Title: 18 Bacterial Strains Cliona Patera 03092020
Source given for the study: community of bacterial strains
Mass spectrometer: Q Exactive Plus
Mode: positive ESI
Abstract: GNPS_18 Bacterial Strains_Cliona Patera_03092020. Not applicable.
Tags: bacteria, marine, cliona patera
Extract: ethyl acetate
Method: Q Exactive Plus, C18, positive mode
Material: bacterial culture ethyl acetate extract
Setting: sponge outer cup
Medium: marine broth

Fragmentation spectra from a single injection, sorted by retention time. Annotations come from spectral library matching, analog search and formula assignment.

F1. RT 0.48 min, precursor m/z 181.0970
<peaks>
68.0494 <4> (C4H6N+)
69.0699 <2>
70.0651 <5> (C4H8N+)
111.9681 <3>
113.0707 <3> (C5H9N2O+ (C4H4O lost))
114.0549 <4> (C5H8NO2+ (C4H5N lost))
120.0806 <2>
121.0840 <9>
124.0504 <3>
124.1119 <4>
125.0710 <3>
135.0551 <12> (C7H7N2O+ (C2H6O lost))
145.0761 <34> (C9H9N2+ (2 H2O lost))
153.1026 <5> (C8H13N2O+ (CO lost))
153.1387 <28>
163.0865 <71> (C9H11N2O+ (H2O lost))
181.0970 <100> (C9H13N2O2+ precursor)
</peaks>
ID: Composition C9H13N2O2+; not identified further. Estimated probability 0.99.

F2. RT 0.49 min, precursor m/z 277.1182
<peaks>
68.0495 <24> (C4H6N+)
70.0651 <4>
84.0443 <6> (C4H6NO+)
86.0600 <72> (C4H8NO+)
91.0542 <12> (C7H7+)
102.0550 <13> (C4H8NO2+)
107.0490 <31> (C7H7O+)
114.0548 <9> (C5H8NO2+)
119.0491 <6> (C8H7O+)
120.0807 <18> (C8H10N+)
125.0708 <8> (C6H9N2O+)
136.0755 <100> (C8H10NO+)
141.0656 <5> (C6H9N2O2+)
147.0441 <4> (C9H7O2+)
148.0756 <4> (C9H10NO+)
170.0684 <3>
171.0762 <7> (C7H11N2O3+)
179.0813 <4> (C9H11N2O2+ (C5H6O2 lost))
186.0915 <4>
198.0554 <7> (C12H8NO2+ (C2H9NO2 lost))
203.1176 <8> (C12H15N2O+ (C2H2O3 lost))
213.0420 <4>
231.1127 <26> (C13H15N2O2+ (CH2O2 lost))
249.1236 <10> (C13H17N2O3+ (CO lost))
259.1077 <9> (C14H15N2O3+ (H2O lost))
277.1188 <70> (C14H17N2O4+ precursor)
</peaks>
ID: Composition C14H17N2O4+; not identified further. Estimated probability 1.00.

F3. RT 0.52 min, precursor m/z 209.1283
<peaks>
59.0494 <6> (C3H7O+)
68.0495 <7> (C4H6N+)
69.0699 <9> (C5H9+)
70.0651 <19> (C4H8N+)
84.0807 <5> (C5H10N+)
89.0597 <12>
96.0445 <3>
103.0752 <3>
111.0915 <6> (C6H11N2+ (C5H6O2 lost))
113.0708 <14> (C5H9N2O+ (C6H8O lost))
114.0549 <15> (C5H8NO2+ (C6H9N lost))
124.1119 <28> (C8H14N+ (C3H3NO2 lost))
125.0708 <14> (C6H9N2O+ (C5H8O lost))
126.0547 <5> (C6H8NO2+ (C5H9N lost))
126.1274 <7> (C8H16N+ (C3HNO2 lost))
133.0857 <3>
153.1031 <4> (C8H13N2O+ (C3H4O lost))
153.1386 <100> (C9H17N2+ (C2O2 lost))
163.0184 <3>
163.1226 <7> (C10H15N2+ (CH2O2 lost))
181.0288 <3>
181.0978 <18> (C9H13N2O2+ (C2H4 lost))
181.1333 <97> (C10H17N2O+ (CO lost))
209.1286 <54> (C11H17N2O2+ precursor)
</peaks>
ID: Composition C11H17N2O2+; not identified further. Estimated probability 0.93.

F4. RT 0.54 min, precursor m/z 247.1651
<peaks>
84.0444 <17> (C4H6NO+)
86.0964 <86> (C5H12N+)
102.0550 <14> (C4H8NO2+)
116.0704 <5> (C5H10NO2+)
117.0545 <25> (C5H9O3+)
134.0810 <100> (C5H12NO3+)
141.0654 <3>
144.0656 <13> (C6H10NO3+)
229.1546 <9> (C11H21N2O3+ (H2O lost))
247.1651 <11> (C11H23N2O4+ precursor)
</peaks>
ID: Ion C11H23N2O4+, likely [M+H]+ of C11H22N2O4; structure open. Estimated probability 1.00.
Chance of each structure for C11H22N2O4 [M+H]+: 4-[(2-amino-4-methylpentanoyl)amino]-3-methoxybutanoic acid, COC(CNC(=O)C(N)CC(C)C)CC(=O)O 0.11; COC(=O)CC(O)CNC(=O)C(N)CC(C)C (in silico) 0.04; something else 0.85

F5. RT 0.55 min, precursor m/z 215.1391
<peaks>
56.0497 <7> (C3H6N+)
56.9650 <7>
57.0701 <13> (C4H9+)
58.0653 <6> (C3H8N+)
68.0495 <10> (C4H6N+)
69.0699 <5> (C5H9+)
70.0651 <8> (C4H8N+)
84.0444 <84> (C4H6NO+)
85.0396 <5> (C3H5N2O+)
85.0648 <8> (C5H9O+)
86.0600 <100> (C4H8NO+)
86.0964 <36> (C5H12N+)
96.0443 <5> (C5H6NO+)
102.0550 <15> (C4H8NO2+)
104.0707 <72> (C4H10NO2+)
113.0709 <14> (C5H9N2O+)
131.0814 <11> (C5H11N2O2+ (C5H8O lost))
141.0657 <26> (C6H9N2O2+ (C4H10O lost))
141.1021 <13> (C7H13N2O+ (C3H6O2 lost))
160.0626 <5>
160.1121 <5>
169.0597 <17>
169.1335 <39> (C9H17N2O+ (CH2O2 lost))
170.1175 <24> (C9H16NO2+ (CH3NO lost))
187.1222 <12>
197.1284 <16> (C10H17N2O2+ (H2O lost))
198.1122 <22> (C10H16NO3+ (NH3 lost))
215.1383 <52> (C10H19N2O3+ precursor)
</peaks>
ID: Ion C10H19N2O3+, likely [M+H]+ of C10H18N2O3; structure open. Estimated probability 0.73.
Chance of each structure for C10H18N2O3 [M+H]+: CC(C)CC1NC(=O)C(C(C)O)NC1=O 0.10; something else 0.90

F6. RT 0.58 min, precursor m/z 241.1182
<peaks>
57.0701 <21> (C4H9+)
68.0495 <22> (C4H6N+)
70.0650 <9> (C4H8N+)
84.0444 <37> (C4H6NO+)
84.0807 <100> (C5H10N+)
85.0647 <10> (C5H9O+)
86.0599 <9> (C4H8NO+)
86.0963 <13> (C5H12N+)
91.0543 <47> (C7H7+)
93.0368 <9>
94.0288 <70> (C5H4NO+)
100.0757 <17> (C5H10NO+)
102.0550 <63> (C4H8NO2+)
111.0551 <12> (C5H7N2O+)
120.0807 <13> (C8H10N+)
129.0657 <42> (C5H9N2O2+)
150.0423 <10> (C7H6N2O2+•)
152.1072 <10> (C9H14NO+ (C2H3NO3 lost))
155.1180 <9> (C8H15N2O+ (C3H2O3 lost))
157.0609 <14> (C6H9N2O3+ (C5H8O lost))
167.1178 <9> (C9H15N2O+ (C2H2O3 lost))
169.0609 <9> (C7H9N2O3+ (C4H8O lost))
185.0551 <10> (C7H9N2O4+ (C4H8 lost))
195.1128 <28> (C10H15N2O2+ (CH2O2 lost))
211.1439 <11>
213.1231 <42> (C10H17N2O3+ (CO lost))
223.1084 <19> (C11H15N2O3+ (H2O lost))
241.1187 <46> (C11H17N2O4+ precursor)
</peaks>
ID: Composition C11H17N2O4+; not identified further. Likely class: Carboxylic acids and derivatives. Estimated probability 0.99.

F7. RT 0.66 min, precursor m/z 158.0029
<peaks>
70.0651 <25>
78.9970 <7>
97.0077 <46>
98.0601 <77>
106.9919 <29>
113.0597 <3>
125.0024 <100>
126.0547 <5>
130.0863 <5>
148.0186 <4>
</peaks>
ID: No confident match or formula.

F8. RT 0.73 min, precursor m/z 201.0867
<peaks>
70.0651 <5> (C4H8N+)
86.0600 <69> (C4H8NO+)
86.0964 <9> (C5H12N+)
88.0393 <100> (C3H6NO2+)
116.0341 <18> (C4H6NO3+ (C4H7NO lost))
117.0656 <4> (C4H9N2O2+ (C4H4O2 lost))
126.0548 <25> (C6H8NO2+ (C2H5NO2 lost))
141.0654 <10> (C6H9N2O2+ (C2H4O2 lost))
169.0607 <14> (C7H9N2O3+ (CH4O lost))
</peaks>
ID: Composition C8H13N2O4+; not identified further. Estimated probability 0.99.

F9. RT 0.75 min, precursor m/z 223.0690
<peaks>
56.9650 <6>
57.0701 <4> (C4H9+)
59.0494 <47> (C3H7O+)
69.0699 <6> (C5H9+)
73.0284 <44> (C3H5O2+)
83.0493 <3> (C5H7O+)
87.0442 <4> (C4H7O2+)
89.0597 <44> (C4H9O2+)
93.0700 <4> (C7H9+)
94.0287 <13> (C5H4NO+)
103.0755 <12> (C5H11O2+)
107.0703 <5> (C4H11O3+)
110.0603 <7> (C6H8NO+)
111.0551 <6> (C5H7N2O+)
117.0546 <33> (C5H9O3+)
120.0811 <4> (C8H10N+)
126.0551 <5> (C6H8NO2+ (C2H4NNaO2 lost))
133.0861 <7>
138.0551 <7> (C7H8NO2+ (CH4NNaO2 lost))
149.0234 <25> (C8H5O3+ (H7N2NaO lost))
154.0484 <7> (C5H9NNaO3+ (C3H3NO lost))
167.1185 <6>
176.9807 <14>
194.9915 <6>
195.1116 <11>
199.9962 <14>
205.0982 <3>
223.0700 <100> (C8H12N2NaO4+ precursor)
</peaks>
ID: Composition C8H12N2NaO4+; not identified further. This ion alone may not settle the call. Estimated probability 0.95.

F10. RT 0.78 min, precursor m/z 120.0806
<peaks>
51.9959 <1>
56.0497 <1> (C3H6N+ (C5H4 lost))
60.0445 <2>
65.0385 <2> (C5H5+ (C3H5N lost))
72.0443 <3>
84.0441 <2>
91.0544 <3> (C7H7+ (CH3N lost))
92.0496 <6> (C6H6N+ (C2H4 lost))
93.0701 <7> (C7H9+ (HCN lost))
97.0076 <3>
102.0549 <1>
103.0543 <26> (C8H7+ (NH3 lost))
120.0807 <100> (C8H10N+ precursor)
</peaks>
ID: Composition C8H10N+; not identified further. Likely class: Organonitrogen compounds. Estimated probability 1.00.

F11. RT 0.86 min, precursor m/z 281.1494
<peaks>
84.0443 <12> (C4H6NO+)
102.0550 <8> (C4H8NO2+)
103.0543 <3>
116.0706 <4>
117.0545 <17> (C5H9O3+)
120.0807 <100> (C8H10N+)
134.0810 <61> (C5H12NO3+)
144.0655 <7> (C6H10NO3+)
263.1385 <6> (C14H19N2O3+ (H2O lost))
281.1504 <7> (C14H21N2O4+ precursor)
</peaks>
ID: Ion C14H21N2O4+, likely [M+H]+ of C14H20N2O4; structure open. Likely class: Carboxylic acids and derivatives. Estimated probability 0.96.
Chance of each structure for C14H20N2O4 [M+H]+: COC(=O)C(NC(=O)C(N)Cc1ccccc1)C(C)O (in silico) 0.21; something else 0.79

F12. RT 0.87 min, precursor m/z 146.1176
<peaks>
86.0601 <7> (C4H8NO+ (C3H8O lost))
86.0964 <100> (C5H12N+ (C2H4O2 lost))
118.0652 <4>
146.1176 <5> (C7H16NO2+ precursor)
</peaks>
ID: Composition C7H16NO2+; not identified further. Estimated probability 1.00.

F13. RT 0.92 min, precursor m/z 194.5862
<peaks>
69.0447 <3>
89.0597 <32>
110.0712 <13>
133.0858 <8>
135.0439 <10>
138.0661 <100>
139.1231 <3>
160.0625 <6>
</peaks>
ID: No annotation.

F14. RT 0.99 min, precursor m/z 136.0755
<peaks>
91.0543 <100> (C7H7+ (CH3NO lost))
136.0757 <34> (C8H10NO+ precursor)
</peaks>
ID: Composition C8H10NO+; not identified further. Estimated probability 1.00.

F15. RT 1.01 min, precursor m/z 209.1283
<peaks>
68.0496 <10> (C4H6N+)
69.0699 <10> (C5H9+)
70.0651 <19> (C4H8N+)
84.0808 <5> (C5H10N+)
86.0963 <3>
111.0915 <7> (C6H11N2+ (C5H6O2 lost))
113.0709 <17> (C5H9N2O+ (C6H8O lost))
114.0549 <14> (C5H8NO2+ (C6H9N lost))
124.1120 <30> (C8H14N+ (C3H3NO2 lost))
125.0708 <11> (C6H9N2O+ (C5H8O lost))
126.1276 <10> (C8H16N+ (C3HNO2 lost))
152.0585 <4>
153.1387 <100> (C9H17N2+ (C2O2 lost))
163.0180 <4>
163.0867 <3>
163.1231 <9> (C10H15N2+ (CH2O2 lost))
179.1177 <13> (C10H15N2O+ (CH2O lost))
181.0986 <8>
181.1334 <96> (C10H17N2O+ (CO lost))
209.1287 <49> (C11H17N2O2+ precursor)
</peaks>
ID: Composition C11H17N2O2+; not identified further. Estimated probability 0.94.

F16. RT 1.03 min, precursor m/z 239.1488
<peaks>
89.0597 <100> (C4H9O2+)
107.0703 <3>
133.0858 <32> (C6H13O3+)
151.0965 <4>
239.1479 <3> (C10H23O6+ precursor)
</peaks>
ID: Composition C10H23O6+; not identified further. Likely class: Organooxygen compounds. May be an in-source fragment. Estimated probability 1.00.

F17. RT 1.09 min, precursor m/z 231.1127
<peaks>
56.0497 <7> (C3H6N+)
68.0495 <8> (C4H6N+)
82.0651 <7> (C5H8N+)
84.0441 <4>
86.0601 <6> (C4H8NO+)
86.0964 <22>
91.0543 <44> (C7H7+)
101.0598 <13> (C5H9O2+)
103.0542 <10> (C8H7+)
113.0705 <4>
118.0646 <5> (C8H8N+)
118.0862 <19>
144.0806 <6> (C10H10N+ (C3H5NO2 lost))
158.0962 <3>
167.0414 <4>
167.0723 <4>
168.0807 <71> (C12H10N+ (CH5NO2 lost))
176.1069 <6> (C11H14NO+ (C2HNO lost))
185.1072 <100> (C12H13N2+ (CH2O2 lost))
203.1178 <43> (C12H15N2O+ (CO lost))
213.1021 <7> (C13H13N2O+ (H2O lost))
231.1128 <83> (C13H15N2O2+ precursor)
</peaks>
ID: Composition C13H15N2O2+; not identified further. Estimated probability 0.99.

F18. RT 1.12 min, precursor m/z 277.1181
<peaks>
68.0495 <8> (C4H6N+)
84.0444 <23> (C4H6NO+)
86.0600 <75> (C4H8NO+)
86.0965 <6> (C5H12N+)
91.0542 <29> (C7H7+)
102.0550 <39> (C4H8NO2+)
103.0542 <4> (C8H7+)
107.0490 <4>
120.0807 <100> (C8H10N+)
130.0498 <4>
131.0815 <5> (C5H11N2O2+)
136.0756 <17> (C8H10NO+)
141.0658 <6> (C6H9N2O2+)
148.0758 <14> (C9H10NO+)
168.0809 <13> (C12H10N+)
181.1331 <9>
185.1073 <25> (C12H13N2+ (C2H4O4 lost))
186.0913 <3>
197.1282 <4>
198.0552 <14> (C12H8NO2+ (C2H9NO2 lost))
203.1177 <14> (C12H15N2O+ (C2H2O3 lost))
204.1015 <6> (C12H14NO2+ (C2H3NO2 lost))
215.1181 <6> (C13H15N2O+ (CH2O3 lost))
231.1128 <67> (C13H15N2O2+ (CH2O2 lost))
232.0968 <9> (C13H14NO3+ (CH3NO lost))
249.1265 <6>
259.1075 <31> (C14H15N2O3+ (H2O lost))
277.1202 <26> (C14H17N2O4+ precursor)
</peaks>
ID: Ion C14H17N2O4+, likely [M+H]+ of C14H16N2O4; structure open. Likely class: Carboxylic acids and derivatives. Estimated probability 0.80.

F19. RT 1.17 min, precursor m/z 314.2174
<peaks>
59.0494 <13> (C3H7O+)
86.0600 <4>
87.0441 <7> (C4H7O2+)
89.0598 <100> (C4H9O2+)
103.0755 <7> (C5H11O2+)
107.0702 <4>
133.0859 <56> (C6H13O3+)
147.1021 <6> (C7H15O3+)
177.1120 <8>
191.1281 <3>
195.1223 <5> (C8H19O5+)
239.1499 <6> (C10H23O6+ (C3H9NO lost))
297.1907 <10> (C13H29O7+ (NH3 lost))
</peaks>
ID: Ion C13H32NO7+, likely [M+NH4]+ of C13H28O7; structure open. Estimated probability 1.00.
Chance of each structure for C13H28O7 [M+NH4]+: hexaethylene glycol monomethyl ether, COCCOCCOCCOCCOCCOCCO 0.30; OCCCOCCOCCOCCOCCOCCO 0.25; CC(O)COCCOCCOCCOCCOCCO 0.07; something else 0.38

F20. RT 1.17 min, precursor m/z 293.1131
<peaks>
68.0496 <5> (C4H6N+)
84.0444 <10> (C4H6NO+)
91.0543 <18> (C7H7+)
102.0551 <21> (C4H8NO2+)
103.0543 <4>
104.0623 <6>
111.0552 <7> (C5H7N2O+)
119.0731 <3>
120.0807 <20> (C8H10N+)
131.0490 <6> (C9H7O+)
132.0567 <5>
139.0503 <3>
146.0604 <4>
149.0233 <7> (C8H5O3+)
157.0609 <15> (C6H9N2O3+)
161.1076 <3>
168.0809 <27> (C12H10N+)
185.1074 <44> (C12H13N2+)
203.1176 <26> (C12H15N2O+ (C2H2O4 lost))
231.1129 <100> (C13H15N2O2+ (CH2O3 lost))
259.1077 <29>
293.1128 <7> (C14H17N2O5+ precursor)
</peaks>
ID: Ion C14H17N2O5+, likely [M+H]+ of C14H16N2O5; structure open. Estimated probability 0.88.

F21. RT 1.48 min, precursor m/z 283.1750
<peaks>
81.0699 <3>
89.0597 <100> (C4H9O2+ from *CCOCCO)
133.0858 <32> (C6H13O3+ from *CCOCCOCCO)
177.1125 <7> (C8H17O4+ from *CCOCCOCCOCCO)
265.1159 <3>
283.1752 <3> (C12H27O7+ precursor)
</peaks>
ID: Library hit: Hexaethylene glycol; C12H26O7; [M+H]+; C(O)COCCOCCOCCOCCOCCO.

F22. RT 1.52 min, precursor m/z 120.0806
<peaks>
56.0497 <4> (C3H6N+ (C5H4 lost))
57.0210 <3>
60.0445 <9>
65.0384 <7> (C5H5+ (C3H5N lost))
72.0443 <6>
78.9973 <4>
83.0055 <3>
84.0443 <6>
91.0542 <4> (C7H7+ (CH3N lost))
92.0495 <35> (C6H6N+ (C2H4 lost))
93.0699 <10> (C7H9+ (HCN lost))
96.9945 <3>
97.0077 <19>
97.9407 <3>
102.0554 <5>
103.0542 <20> (C8H7+ (NH3 lost))
120.0807 <100> (C8H10N+ precursor)
</peaks>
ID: Composition C8H10N+; not identified further. Estimated probability 1.00.
